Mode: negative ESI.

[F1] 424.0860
mass=358.104 h=38; mass=357.102 h=174; mass=356.099 h=1000 id=C15H18NO9-; mass=195.050 h=25; mass=194.046 h=186 id=C9H8NO4-
Result: Ion formula C16H19NNaO11-; adduct and structure open. Class: Organooxygen compounds. This ion alone may not settle the call.

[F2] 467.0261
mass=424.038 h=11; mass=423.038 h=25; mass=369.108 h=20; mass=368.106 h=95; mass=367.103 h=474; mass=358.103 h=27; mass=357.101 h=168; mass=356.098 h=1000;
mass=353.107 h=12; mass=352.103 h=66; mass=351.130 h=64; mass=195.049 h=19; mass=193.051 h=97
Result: Not annotated.

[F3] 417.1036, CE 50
mass=417.104 h=1000 id=C17H21O12- (precursor); mass=399.094 h=71 id=C17H19O11-; mass=385.076 h=57; mass=267.069 h=274; mass=250.064 h=62; mass=249.062 h=514 id=C9H13O8-; mass=241.079 h=49; mass=241.070 h=143;
mass=167.035 h=136 id=C8H7O4-; mass=113.025 h=85 id=C5H5O3-; mass=109.029 h=47 id=C6H5O2-; mass=107.012 h=75
Result: Ion formula C17H21O12-; adduct and structure open.

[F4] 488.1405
mass=424.037 h=24; mass=423.038 h=42; mass=369.109 h=30; mass=368.106 h=223; mass=367.104 h=1000 id=C17H19O9-
Result: Ion formula C20H26NO13-; adduct and structure open. This ion alone may not settle the call.

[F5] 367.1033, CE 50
mass=367.104 h=109 id=C17H19O9- (precursor); mass=195.056 h=18; mass=194.055 h=136; mass=193.051 h=1000 id=C10H9O4- (*OC(=O)C=Cc1ccc(O)c(OC)c1); mass=193.021 h=17; mass=192.915 h=20; mass=191.058 h=31; mass=191.052 h=12;
mass=173.045 h=73 id=C7H9O5- (*C1CC(O)(C(=O)O)CC(O)C1O); mass=155.034 h=13 id=C7H7O4-; mass=149.062 h=39; mass=135.040 h=14; mass=134.038 h=306 id=C8H6O2-•; mass=117.036 h=72; mass=111.045 h=22; mass=93.033 h=10
Result: Putatively 3-O-Feruloylquinic acid (C17H20O9, [M-H]-): COc1cc(C=CC(=O)OC2CC(O)(C(=O)O)CC(O)C2O)ccc1O. Compound class: Organic oxygen compounds > Organooxygen compounds. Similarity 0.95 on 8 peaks. Possibly an in-source product of F2.

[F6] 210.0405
mass=210.040 h=507 id=C9H8NO5- (precursor); mass=195.047 h=25; mass=194.045 h=448; mass=193.051 h=47; mass=193.034 h=48; mass=192.030 h=333 id=C9H6NO4-; mass=186.042 h=81; mass=179.058 h=35;
mass=179.051 h=30; mass=168.029 h=20; mass=165.039 h=100; mass=164.042 h=427; mass=164.035 h=1000 id=C8H6NO3-; mass=150.056 h=35; mass=150.015 h=21; mass=149.012 h=459;
mass=148.040 h=41 id=C8H6NO2-; mass=138.055 h=20; mass=121.016 h=43; mass=121.010 h=27; mass=116.928 h=22; mass=89.024 h=22
Result: Ion formula C9H8NO5-; adduct and structure open.

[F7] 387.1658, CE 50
mass=387.167 h=1000 id=C18H27O9- (precursor); mass=207.102 h=42 id=C12H15O3-; mass=165.120 h=23; mass=163.113 h=100 id=C11H15O-; mass=113.024 h=24 id=C5H5O3-; mass=101.026 h=23; mass=89.025 h=26 id=C3H5O3-; mass=59.014 h=115 id=C2H3O2-
Result: Ion formula C18H27O9-; adduct and structure open. Class: Fatty Acyls.

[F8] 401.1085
mass=343.091 h=15; mass=341.087 h=285 id=C15H17O9-; mass=337.093 h=15; mass=199.050 h=24; mass=198.048 h=106; mass=197.046 h=1000 id=C9H9O5-; mass=193.050 h=45 id=C10H9O4-
Result: Ion formula C17H21O11-; adduct and structure open.

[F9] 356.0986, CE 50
mass=356.098 h=99 id=C15H18NO9- (precursor); mass=341.075 h=10; mass=195.049 h=85; mass=194.046 h=1000 id=C9H8NO4-; mass=179.023 h=29; mass=166.051 h=67 id=C8H8NO3-; mass=150.019 h=20 id=C7H4NO3-; mass=148.040 h=27 id=C8H6NO2-;
mass=139.059 h=10; mass=138.056 h=102 id=C7H8NO2-; mass=133.017 h=20; mass=124.036 h=11; mass=123.032 h=103 id=C6H5NO2-•; mass=122.025 h=39 id=C6H4NO2-; mass=59.013 h=28 id=C2H3O2-
Result: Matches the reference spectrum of HMBOA + O-Hex. Formula C15H19NO9, ion [M-H]-, structure COc1ccc2c(c1)OC(OC1OC(CO)C(O)C(O)C1O)C(=O)N2. Regioisomers cannot be ruled out by MS2. Compound class: Organooxygen compounds. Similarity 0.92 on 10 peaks.

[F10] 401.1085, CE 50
mass=401.106 h=24 id=C17H21O11- (precursor); mass=342.091 h=19; mass=341.088 h=122 id=C15H17O9-; mass=269.101 h=11; mass=199.051 h=14; mass=198.050 h=98; mass=197.045 h=1000 id=C9H9O5-; mass=196.036 h=12;
mass=183.027 h=17; mass=182.023 h=175 id=C8H6O5-•; mass=166.999 h=58; mass=153.056 h=61 id=C8H9O3-; mass=138.032 h=86; mass=123.009 h=88; mass=95.014 h=11; mass=59.014 h=22
Result: Ion formula C17H21O11-; adduct and structure open. Class: Tannins.

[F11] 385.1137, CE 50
mass=247.062 h=199 id=C13H11O5-; mass=221.079 h=178; mass=205.051 h=1000 id=C11H9O4-; mass=190.031 h=129; mass=190.024 h=243; mass=175.002 h=179
Result: Likely formula C17H22O10 ([M-H]-, ion C17H21O10-). Class: Cinnamic acids and derivatives.
Chance of each structure for C17H22O10 [M-H]-: Sinapoylhexoside, COc1cc(C=CC(=O)OC2OC(CO)C(O)C(O)C2O)cc(OC)c1O 22%; COc1cc(C=CC(=O)OC2C(O)OC(CO)C(O)C2O)cc(OC)c1O (in silico) 12%; COc1cc(C=CC(=O)OC2C(O)C(O)OC(CO)C2O)cc(OC)c1O 4%; COc1cc(C=CC(=O)OCC2OC(O)C(O)C(O)C2O)cc(OC)c1O 3%; none of these 59%

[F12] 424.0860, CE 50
mass=379.088 h=24; mass=378.081 h=103 id=C15H17NNaO9-; mass=358.104 h=40; mass=357.101 h=248; mass=357.093 h=38; mass=356.099 h=1000 id=C15H18NO9-; mass=293.067 h=103 id=C14H13O7-; mass=195.047 h=67;
mass=194.046 h=964 id=C9H8NO4-; mass=191.038 h=25; mass=179.023 h=65; mass=166.053 h=62; mass=164.035 h=57 id=C8H6NO3-; mass=148.041 h=75 id=C8H6NO2-; mass=139.059 h=29; mass=138.057 h=113 id=C7H8NO2-;
mass=133.017 h=24; mass=123.031 h=78
Result: Ion formula C16H19NNaO11-; adduct and structure open. This ion alone may not settle the call.
